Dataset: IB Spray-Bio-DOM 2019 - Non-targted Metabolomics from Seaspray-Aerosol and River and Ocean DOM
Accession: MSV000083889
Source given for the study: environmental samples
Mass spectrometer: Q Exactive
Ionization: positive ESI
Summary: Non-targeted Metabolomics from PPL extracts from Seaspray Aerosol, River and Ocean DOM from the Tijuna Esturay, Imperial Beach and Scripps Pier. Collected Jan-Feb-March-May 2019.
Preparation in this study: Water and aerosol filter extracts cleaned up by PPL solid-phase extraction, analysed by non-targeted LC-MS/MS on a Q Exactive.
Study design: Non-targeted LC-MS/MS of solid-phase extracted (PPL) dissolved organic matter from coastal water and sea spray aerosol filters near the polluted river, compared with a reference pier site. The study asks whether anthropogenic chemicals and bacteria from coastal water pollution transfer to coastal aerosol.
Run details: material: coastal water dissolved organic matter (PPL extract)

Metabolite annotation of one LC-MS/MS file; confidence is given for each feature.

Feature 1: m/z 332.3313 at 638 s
small peaks, ≤ 5 %: 192.1516 / 186.2217 / 158.1905 / 134.0965 / 97.1013 / 86.0965
mid-size peaks, 5–20 %: 240.2689 [C16H34N+ (C7H8 lost)] / 184.2062 [C12H26N+] / 156.1749 [C10H22N+] / 119.0857 [C9H11+] / 85.1014 [C6H13+]
big peaks, > 20 %: 296.3316 / 136.1123 [C9H14N+] / 91.0543 [C7H7+]
What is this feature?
The ion is C23H42N+. Likely class: Benzene and substituted derivatives. Confidence 1.00.

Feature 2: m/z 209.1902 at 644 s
small peaks, ≤ 5 %: 191.1796 [C14H23+ (H2O lost)] / 153.1275 [C10H17O+ (C4H8 lost)] / 153.0912 / 135.1169 [C10H15+ (C4H10O lost)] / 125.0963 [C8H13O+ (C6H12 lost)] / 121.1014 [C9H13+ (C5H12O lost)] / 109.1014 [C8H13+] / 97.1013 [C7H13+] / 83.0858 [C6H11+] / 81.0702 [C6H9+]
mid-size peaks, 5–20 %: 113.0962 [C7H13O+ (C7H12 lost)] / 107.0857 [C8H11+] / 97.0649 [C6H9O+] / 95.0857 [C7H11+] / 93.0700 [C7H9+] / 85.1014 [C6H13+]
big peaks, > 20 %: 209.1903 [precursor] / 111.0806 [C7H11O+ (C7H14 lost)]
Which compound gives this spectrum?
The ion is C14H25O+. Confidence 1.00.

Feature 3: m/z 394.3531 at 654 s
small peaks, ≤ 5 %: 113.1326 / 111.1169 / 99.1169 / 97.1014
mid-size peaks, 5–20 %: 177.1124 / 151.0966 [C6H15O4+] / 107.0704 [C4H11O3+]
big peaks, > 20 %: 377.3267 [C21H45O5+ (NH3 lost)] / 195.1229 [C8H19O5+] / 133.0860 / 89.0598 / 85.1014 [C6H13+]
Annotation?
C21H48NO5+; most likely C21H44O5 as [M+NH4]+. No structure assigned. Likely class: Organooxygen compounds. Confidence 0.95.
Structure candidates for C21H44O5 [M+NH4]+, most likely first: 2-[2-[2-(2-tridecoxyethoxy)ethoxy]ethoxy]ethanol, CCCCCCCCCCCCCOCCOCCOCCOCCO (13%); 2-[2-[2-(2-tridecan-7-yloxyethoxy)ethoxy]ethoxy]ethanol, CCCCCCC(CCCCCC)OCCOCCOCCOCCO (6%); CCCCCCCCCCCC(C)OCCOCCOCCOCCO (in silico) (4%); something else (77%)

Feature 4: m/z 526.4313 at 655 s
small peaks, ≤ 5 %: 283.1756 [C12H27O7+] / 239.1492 [C10H23O6+] / 221.1386 / 183.2111 / 117.0911 / 113.1325 / 99.1170 / 87.0443 [C4H7O2+]
mid-size peaks, 5–20 %: 509.4057 [C27H57O8+ (NH3 lost)] / 177.1124
big peaks, > 20 %: 327.2018 [C14H31O8+] / 133.0861 / 89.0599 / 85.1014 [C6H13+]
What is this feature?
C27H60NO8+; most likely C27H56O8 as [M+NH4]+. No structure assigned. Likely class: Organooxygen compounds. Confidence 0.98.
Structure candidates for C27H56O8 [M+NH4]+, most likely first: CCCCCCCCCCCCCOCCOCCOCCOCCOCCOCCOCCO (19%); CCCCCCCCCCCC(C)OCCOCCOCCOCCOCCOCCOCCO (in silico) (10%); something else (71%)

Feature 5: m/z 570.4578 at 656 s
small peaks, ≤ 5 %: 327.2021 [C14H31O8+] / 315.2898 / 283.1755 [C12H27O7+] / 221.1384 [C10H21O5+] / 183.2110 [C13H27+] / 130.0865 / 117.0911 [C6H13O2+] / 113.1326 [C8H17+] / 111.1170 [C8H15+] / 107.0704 [C4H11O3+] / 99.1170 [C7H15+]
mid-size peaks, 5–20 %: 553.4317 [C29H61O9+ (NH3 lost)] / 371.2283 [C16H35O9+] / 87.0443 [C4H7O2+]
big peaks, > 20 %: 177.1124 [C8H17O4+] / 133.0861 [C6H13O3+] / 89.0599 [C4H9O2+] / 85.1014 [C6H13+]
What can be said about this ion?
Level 3: related to the [M+NH4]+ ion of Polidocanol, CCCCCCCCCCCCOCCOCCOCCOCCOCCOCCOCCOCCOCCO, with -CH2O (-30.0106 Da). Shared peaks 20, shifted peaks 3. So [M+NH4]+ of C29H60O9. Treat the relationship as a lead only.

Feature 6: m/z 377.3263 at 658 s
small peaks, ≤ 5 %: 377.3266 [precursor] / 99.1170
mid-size peaks, 5–20 %: 177.1124 / 151.0967 [C6H15O4+] / 107.0704 [C4H11O3+]
big peaks, > 20 %: 195.1229 [C8H19O5+] / 133.0860 / 89.0598 / 85.1014 [C6H13+]
What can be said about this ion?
The ion is C21H45O5+. Likely class: Organooxygen compounds. Confidence 1.00.

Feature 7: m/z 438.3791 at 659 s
small peaks, ≤ 5 %: 113.1325 / 99.1169
mid-size peaks, 5–20 %: 195.1229 [C8H19O5+] / 177.1123 / 151.0966 [C6H15O4+]
big peaks, > 20 %: 421.3528 [C23H49O6+ (NH3 lost)] / 239.1493 [C10H23O6+] / 133.0860 / 89.0598 / 85.1014 [C6H13+]
Best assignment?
C23H52NO6+; most likely C23H48O6 as [M+NH4]+. No structure assigned. Likely class: Organooxygen compounds. Confidence 0.99.
Structure candidates for C23H48O6 [M+NH4]+, most likely first: 2-[2-[2-[2-(2-tridecoxyethoxy)ethoxy]ethoxy]ethoxy]ethanol, CCCCCCCCCCCCCOCCOCCOCCOCCOCCO (30%); something else (70%)

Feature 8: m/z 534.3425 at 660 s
mid-size peaks, 5–20 %: 219.1019 [C13H15O3+] / 209.1532 [C13H21O2+] / 209.1173 [C12H17O3+] / 207.1383 [C13H19O2+] / 153.0912 [C9H13O2+] / 95.0857 [C7H11+]
big peaks, > 20 %: 517.3163 [C30H45O7+ (NH3 lost)] / 471.3114 [C29H43O5+ (CH5NO2 lost)] / 311.1863 [C17H27O5+] / 293.1751 [C17H25O4+] / 275.1646 [C17H23O3+] / 265.1803 [C16H25O3+] / 257.1538 [C17H21O2+] / 247.1696 [C16H23O2+] / 229.1591 [C16H21O+] / 201.1641 [C15H21+] / 191.1069 [C12H15O2+] / 149.0963 [C10H13O+]
What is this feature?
C30H48NO7+; most likely C30H44O7 as [M+NH4]+. No structure assigned. Confidence 0.98.

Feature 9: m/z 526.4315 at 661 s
small peaks, ≤ 5 %: 283.1755 [C12H27O7+] / 239.1491 / 221.1387 / 183.2111 / 117.0912 / 99.1169 / 87.0442 [C4H7O2+]
mid-size peaks, 5–20 %: 509.4055 [C27H57O8+ (NH3 lost)] / 85.1014 [C6H13+]
big peaks, > 20 %: 327.2018 [C14H31O8+] / 177.1124 / 133.0861 / 89.0599
Identity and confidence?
C27H60NO8+; most likely C27H56O8 as [M+NH4]+. No structure assigned. Likely class: Organooxygen compounds. Confidence 0.98.
Structure candidates for C27H56O8 [M+NH4]+, most likely first: CCCCCCCCCCCCCOCCOCCOCCOCCOCCOCCOCCO (19%); CCCCCCCCCCCC(C)OCCOCCOCCOCCOCCOCCOCCO (in silico) (10%); something else (71%)

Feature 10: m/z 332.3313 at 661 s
small peaks, ≤ 5 %: 186.2219 / 158.1905 / 134.0966 / 119.0857 / 81.0338
mid-size peaks, 5–20 %: 296.3316 / 220.1832 / 192.1517 / 184.2062 [C12H26N+] / 156.1750 [C10H22N+] / 85.1014 [C6H13+]
big peaks, > 20 %: 332.3307 [precursor] / 240.2690 [C16H34N+ (C7H8 lost)] / 136.1123 [C9H14N+] / 91.0544 [C7H7+]
What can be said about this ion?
The ion is C23H42N+. Likely class: Benzene and substituted derivatives. Confidence 1.00.

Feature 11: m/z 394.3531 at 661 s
small peaks, ≤ 5 %: 99.1169
mid-size peaks, 5–20 %: 377.3267 [C21H45O5+ (NH3 lost)] / 177.1123 / 151.0967 [C6H15O4+] / 107.0704 [C4H11O3+] / 85.1014 [C6H13+]
big peaks, > 20 %: 195.1229 [C8H19O5+] / 133.0861 / 89.0598
Which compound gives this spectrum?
C21H48NO5+; most likely C21H44O5 as [M+NH4]+. No structure assigned. Likely class: Organooxygen compounds. Confidence 0.97.
Structure candidates for C21H44O5 [M+NH4]+, most likely first: 2-[2-[2-(2-tridecoxyethoxy)ethoxy]ethoxy]ethanol, CCCCCCCCCCCCCOCCOCCOCCOCCO (13%); 2-[2-[2-(2-tridecan-7-yloxyethoxy)ethoxy]ethoxy]ethanol, CCCCCCC(CCCCCC)OCCOCCOCCOCCO (6%); CCCCCCCCCCCC(C)OCCOCCOCCOCCO (in silico) (4%); something else (77%)

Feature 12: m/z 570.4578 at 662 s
small peaks, ≤ 5 %: 327.2024 [C14H31O8+] / 283.1757 [C12H27O7+] / 221.1388 [C10H21O5+] / 183.2110 [C13H27+] / 131.0706 [C6H11O3+] / 130.0864 / 117.0912 [C6H13O2+] / 109.1014 / 99.1171 [C7H15+] / 95.0856 / 87.0443 [C4H7O2+] / 83.0858 [C6H11+]
mid-size peaks, 5–20 %: 553.4320 [C29H61O9+ (NH3 lost)] / 371.2284 [C16H35O9+] / 85.1014 [C6H13+]
big peaks, > 20 %: 177.1124 [C8H17O4+] / 133.0861 [C6H13O3+] / 89.0599 [C4H9O2+]
Which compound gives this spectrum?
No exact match. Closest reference: Polidocanol, CCCCCCCCCCCCOCCOCCOCCOCCOCCOCCOCCOCCOCCO ([M+NH4]+ 600.4681), shifted by -30.0106 (-CH2O). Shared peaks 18, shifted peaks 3. Likely C29H60O9, observed as [M+NH4]+. The scaffold is a hypothesis.

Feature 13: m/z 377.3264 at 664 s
small peaks, ≤ 5 %: 377.3254 [precursor] / 130.0863 / 117.0548 / 83.0857
mid-size peaks, 5–20 %: 177.1124 / 151.0967 [C6H15O4+] / 123.0805 [C8H11O+] / 107.0704 [C4H11O3+] / 85.1014 [C6H13+]
big peaks, > 20 %: 195.1230 [C8H19O5+] / 133.0861 / 89.0599
Identity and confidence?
C21H45O5+; most likely C21H44O5 as [M+H]+. No structure assigned. Likely class: Organooxygen compounds. Confidence 0.98.
Structure candidates for C21H44O5 [M+H]+, most likely first: 2-[2-[2-(2-tridecoxyethoxy)ethoxy]ethoxy]ethanol, CCCCCCCCCCCCCOCCOCCOCCOCCO (43%); 2-[2-[2-[2-(11-methyldodecoxy)ethoxy]ethoxy]ethoxy]ethanol, CC(C)CCCCCCCCCCOCCOCCOCCOCCO (5%); something else (52%)

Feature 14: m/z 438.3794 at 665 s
small peaks, ≤ 5 %: 197.1540 / 107.0704
mid-size peaks, 5–20 %: 421.3527 [C23H49O6+ (NH3 lost)] / 195.1228 [C8H19O5+] / 177.1123 / 151.0966 [C6H15O4+] / 85.1013 [C6H13+]
big peaks, > 20 %: 239.1492 [C10H23O6+] / 133.0860 / 89.0598
Which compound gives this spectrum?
C23H52NO6+; most likely C23H48O6 as [M+NH4]+. No structure assigned. Likely class: Organooxygen compounds. Confidence 0.98.
Structure candidates for C23H48O6 [M+NH4]+, most likely first: 2-[2-[2-[2-(2-tridecoxyethoxy)ethoxy]ethoxy]ethoxy]ethanol, CCCCCCCCCCCCCOCCOCCOCCOCCOCCO (30%); something else (70%)

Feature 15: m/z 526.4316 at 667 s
small peaks, ≤ 5 %: 453.2625 / 315.2894 / 111.1169 / 87.0442 [C4H7O2+] / 83.0859 [C6H11+]
mid-size peaks, 5–20 %: 509.4060 [C27H57O8+ (NH3 lost)] / 509.3278 / 327.2018 [C14H31O8+] / 271.2645 [C17H35O2+] / 177.1123 / 117.0912 [C6H13O2+] / 109.1015 [C8H13+] / 97.1013 [C7H13+] / 95.0858 [C7H11+] / 85.1014 [C6H13+] / 81.0702 [C6H9+]
big peaks, > 20 %: 133.0861 / 89.0599
Annotation?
C27H60NO8+; most likely C27H56O8 as [M+NH4]+. No structure assigned. Likely class: Organooxygen compounds. Confidence 0.93.
Structure candidates for C27H56O8 [M+NH4]+, most likely first: CCCCCCCCCCCCCOCCOCCOCCOCCOCCOCCOCCO (19%); CCCCCCCCCCCC(C)OCCOCCOCCOCCOCCOCCOCCO (in silico) (10%); something else (71%)

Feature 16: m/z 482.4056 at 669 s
small peaks, ≤ 5 %: 239.1473 / 165.0913 / 121.1014 / 111.1171 / 107.0858 / 87.0443 / 83.0858 [C6H11+]
mid-size peaks, 5–20 %: 465.3798 [C25H53O7+ (NH3 lost)] / 271.2637 / 177.1127 / 117.0548 [C5H9O3+] / 109.1015 [C8H13+] / 97.1012 [C7H13+] / 95.0857 [C7H11+] / 85.1014 [C6H13+]
big peaks, > 20 %: 283.1758 [C12H27O7+] / 133.0862 / 89.0599
Best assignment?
C25H56NO7+; most likely C25H52O7 as [M+NH4]+. No structure assigned. Likely class: Organooxygen compounds. Confidence 0.96.
Structure candidates for C25H52O7 [M+NH4]+, most likely first: CCCCCCCCCCCCCOCCOCCOCCOCCOCCOCCO (30%); CC(C)CCCCCCCCCCOCCOCCOCCOCCOCCOCCO (9%); something else (61%)

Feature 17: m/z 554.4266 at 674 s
mid-size peaks, 5–20 %: 371.1024 / 355.1948 / 299.0624 / 285.0103 / 225.0431 / 161.0813 [C7H13O4+] / 103.0391 [C4H7O3+] / 99.1170 [C7H15+] / 97.1015 [C7H13+] / 91.0577 / 87.0442 [C4H7O2+]
big peaks, > 20 %: 355.0705 / 223.0640 / 133.0862 [C6H13O3+] / 117.0548 [C5H9O3+] / 90.0551 / 89.0599 [C4H9O2+] / 85.1014 [C6H13+]
Identity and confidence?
The ion is C28H60NO9+. Confidence 1.00.

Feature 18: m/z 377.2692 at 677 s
mid-size peaks, 5–20 %: 377.2687 [precursor] / 317.2481 [C21H33O2+ (C2H4O2 lost)] / 203.1433 [C14H19O+] / 177.1275 [C12H17O+] / 165.1274 [C11H17O+] / 163.1118 [C11H15O+] / 153.1275 [C10H17O+] / 107.0857 [C8H11+] / 97.0649 [C6H9O+] / 95.0856 [C7H11+] / 93.0700 [C7H9+] / 85.0650 [C5H9O+] / 81.0702 [C6H9+]
big peaks, > 20 %: 345.2429 [C22H33O3+ (CH4O lost)] / 261.1852 [C17H25O2+] / 231.1592 [C12H23O4+] / 191.1068 [C12H15O2+] / 135.1169 [C10H15+]
Identity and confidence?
The ion is C23H37O4+. Confidence 0.99.

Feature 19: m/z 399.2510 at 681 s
small peaks, ≤ 5 %: 243.1003 [C8H20O6P+] / 142.1233 / 135.1171 / 123.1167 / 119.0858 / 107.0857 / 97.1015 / 81.0701
mid-size peaks, 5–20 %: 399.2487 [precursor] / 143.0106 [C2H8O5P+] / 125.0001 [C2H6O4P+] / 109.1013 / 98.9843 [H4O4P+] / 95.0856
big peaks, > 20 %: 299.1625 [C12H28O6P+] / 199.0732 [C6H16O5P+] / 101.0963 [C6H13O+] / 83.0858 [C6H11+]
Best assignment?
C18H39O7P, [M+H]+: Tri(butoxyethyl)phosphate or an isomer (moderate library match). CCCCOCCOP(=O)(OCCOCCCC)OCCOCCCC

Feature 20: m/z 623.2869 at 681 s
small peaks, ≤ 5 %: 564.2679 / 563.2653 [C34H35N4O4+ (C2H4O2 lost)] / 541.2233 [C34H29N4O3+ (C2H10O3 lost)] / 457.2410 / 133.1013 [C10H13+] / 95.0858 [C7H11+]
mid-size peaks, 5–20 %: 545.2563 [C34H33N4O3+ (C2H6O3 lost)] / 521.2559 [C32H33N4O3+] / 515.2441 / 503.2449 / 485.2345 / 476.2195 [C27H30N3O5+] / 459.2194 [C30H27N4O+]
big peaks, > 20 %: 623.2870 [precursor] / 591.2612 [C35H35N4O5+ (CH4O lost)] / 559.2342 [C34H31N4O4+ (C2H8O2 lost)] / 549.2496 [C33H33N4O4+ (C3H6O2 lost)] / 531.2397 [C33H31N4O3+ (C3H8O3 lost)]
What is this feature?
C36H39N4O6+; most likely C36H38N4O6 as [M+H]+. No structure assigned. Likely class: Tetrapyrroles and derivatives. Confidence 0.98.

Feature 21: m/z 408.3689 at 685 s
small peaks, ≤ 5 %: 285.2790 / 111.1170 / 97.1014 [C7H13+] / 97.0651 / 95.0859 [C7H11+] / 87.0443 / 81.0702 [C6H9+]
mid-size peaks, 5–20 %: 177.1126 / 151.0968 [C6H15O4+] / 117.0547 [C5H9O3+] / 109.1012 [C8H13+] / 107.0704 [C4H11O3+] / 85.1014 [C6H13+] / 83.0858 [C6H11+]
big peaks, > 20 %: 391.3427 [C22H47O5+ (NH3 lost)] / 195.1230 [C8H19O5+] / 133.0861 / 89.0599
Annotation?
C22H50NO5+; most likely C22H46O5 as [M+NH4]+. No structure assigned. Likely class: Organooxygen compounds. Confidence 0.95.
Structure candidates for C22H46O5 [M+NH4]+, most likely first: 2-[2-[2-(2-tetradecoxyethoxy)ethoxy]ethoxy]ethanol, CCCCCCCCCCCCCCOCCOCCOCCOCCO (55%); something else (45%)

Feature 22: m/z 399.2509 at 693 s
small peaks, ≤ 5 %: 243.0996 [C8H20O6P+] / 142.1228 / 109.1012 / 95.0857 / 81.0703
mid-size peaks, 5–20 %: 399.2471 [precursor] / 143.0106 [C2H8O5P+] / 124.9999 [C2H6O4P+] / 98.9843 [H4O4P+]
big peaks, > 20 %: 299.1623 [C12H28O6P+ (*OP(=O)(OCCOCCCC)OCCOCCCC)] / 199.0732 [C6H16O5P+] / 101.0963 [C6H13O+ (*CCOCCCC)] / 83.0858 [C6H11+]
Which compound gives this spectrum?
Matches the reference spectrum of Tri(butoxyethyl)phosphate. Formula C18H39O7P, ion [M+H]+, structure CCCCOCCOP(=O)(OCCOCCCC)OCCOCCCC.

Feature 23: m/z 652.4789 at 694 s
mid-size peaks, 5–20 %: 616.4570 [C37H62NO6+ (2 H2O lost)] / 474.3235 / 258.1856 [C17H24NO+] / 185.1329 [C14H17+] / 142.0864 [C7H12NO2+] / 139.0760 [C8H11O2+] / 121.1014 [C9H13+] / 109.1015 [C8H13+] / 109.0651 [C7H9O+] / 107.0857 [C8H11+] / 93.0701 [C7H9+]
big peaks, > 20 %: 634.4689 [C37H64NO7+ (H2O lost)] / 598.4471 [C37H60NO5+ (3 H2O lost)] / 309.2782 [C20H37O2+] / 156.1023 [C8H14NO2+] / 147.1169 [C11H15+] / 111.0806 [C7H11O+] / 95.0856 [C7H11+]
Best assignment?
The ion is C37H66NO8+. Confidence 0.97.

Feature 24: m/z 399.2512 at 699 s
small peaks, ≤ 5 %: 243.1003 [C8H20O6P+] / 225.0894 [C8H18O5P+] / 142.1230 / 121.1015 / 109.1013 / 95.0857 / 81.0702
mid-size peaks, 5–20 %: 399.2473 [precursor] / 143.0106 [C2H8O5P+] / 125.0000 [C2H6O4P+] / 98.9843 [H4O4P+]
big peaks, > 20 %: 299.1624 [C12H28O6P+ (*OP(=O)(OCCOCCCC)OCCOCCCC)] / 199.0732 [C6H16O5P+] / 101.0963 [C6H13O+ (*CCOCCCC)] / 83.0858 [C6H11+]
Best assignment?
C18H39O7P, seen as [M+H]+. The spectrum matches Tri(butoxyethyl)phosphate, C(CCC)OCCOP(=O)(OCCOCCCC)OCCOCCCC (MSI level 2). Compound class: Organic acids and derivatives > Organic phosphoric acids and derivatives.

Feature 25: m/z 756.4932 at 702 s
small peaks, ≤ 5 %: 437.2222 / 311.2952 [C20H39O2+] / 229.2166 / 191.0015 / 137.1325 / 127.0392 / 111.1173 / 97.1013 [C7H13+] / 83.0858
mid-size peaks, 5–20 %: 511.2563 [C23H43O10S+] / 211.2060 [C14H27O+] / 123.1172 [C9H15+] / 109.1014 [C8H13+] / 95.0858 [C7H11+] / 85.1015 [C6H13+] / 81.0702 [C6H9+]
big peaks, > 20 %: 495.4419 [C31H59O4+] / 285.2430 [C17H33O3+]
Identity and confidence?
[M+NH4]+ of SQDG 14:0_14:0, C37H70O12S (rule-based lipid annotation).

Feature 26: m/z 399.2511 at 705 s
small peaks, ≤ 5 %: 243.1007 / 225.0893 [C8H18O5P+] / 142.1228 / 95.0857
mid-size peaks, 5–20 %: 399.2488 [precursor] / 143.0107 [C2H8O5P+] / 125.0001 [C2H6O4P+] / 98.9844 [H4O4P+]
big peaks, > 20 %: 299.1626 [C12H28O6P+ (*OP(=O)(OCCOCCCC)OCCOCCCC)] / 199.0733 [C6H16O5P+] / 101.0963 [C6H13O+ (*CCOCCCC)] / 83.0858 [C6H11+]
What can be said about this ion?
[M+H]+ of Tri(butoxyethyl)phosphate (C18H39O7P); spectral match. CCCCOCCOP(=O)(OCCOCCCC)OCCOCCCC

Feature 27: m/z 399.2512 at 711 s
small peaks, ≤ 5 %: 381.3149 / 243.0997 [C8H20O6P+] / 225.0884 [C8H18O5P+] / 191.1072 / 173.0967 / 142.1229 / 125.0001 [C2H6O4P+] / 111.1168 / 95.0856 / 81.0700
mid-size peaks, 5–20 %: 399.2495 [precursor] / 143.0106 [C2H8O5P+] / 98.9843 [H4O4P+]
big peaks, > 20 %: 299.1624 [C12H28O6P+] / 199.0733 [C6H16O5P+] / 101.0963 [C6H13O+] / 83.0858 [C6H11+]
What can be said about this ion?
Level 3: C18H39O7P | [M+H]+ | Tri(butoxyethyl)phosphate or isomer | C(C)CCOCCOP(=O)(OCCOCCCC)OCCOCCCC

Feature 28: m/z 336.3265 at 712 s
mid-size peaks, 5–20 %: 147.1170 [C11H15+] / 137.1328 [C10H17+] / 111.1169 [C8H15+]
big peaks, > 20 %: 336.3272 [precursor] / 319.3003 [C22H39O+ (NH3 lost)] / 301.2898 [C22H37+ (H2O + NH3 lost)] / 151.1121 [C10H15O+] / 135.1169 [C10H15+] / 133.1014 [C10H13+] / 123.1170 [C9H15+] / 121.1015 [C9H13+] / 109.1014 [C8H13+] / 107.0857 [C8H11+] / 97.1014 [C7H13+] / 95.0857 [C7H11+] / 93.0699 [C7H9+] / 83.0858 [C6H11+] / 81.0702 [C6H9+]
Best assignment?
C22H42NO+; most likely C22H41NO as [M+H]+. No structure assigned. Confidence 0.95.

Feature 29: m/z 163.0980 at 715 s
small peaks, ≤ 5 %: 146.0717 / 121.0762 [C7H9N2+ (CH2N2 lost)] / 120.0558
mid-size peaks, 5–20 %: 140.0820 / 97.0762 [C5H9N2+ (C3H2N2 lost)] / 95.0605 [C5H7N2+ (C3H4N2 lost)]
big peaks, > 20 %: 163.0981 [precursor] / 136.0872 [C7H10N3+ (HCN lost)] / 123.0793 [C6H9N3+•] / 122.0715 [C6H8N3+ (C2H3N lost)] / 82.0528 / 81.0450 [C4H5N2+ (C4H6N2 lost)]
Identity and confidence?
The ion is C8H11N4+. Confidence 1.00.
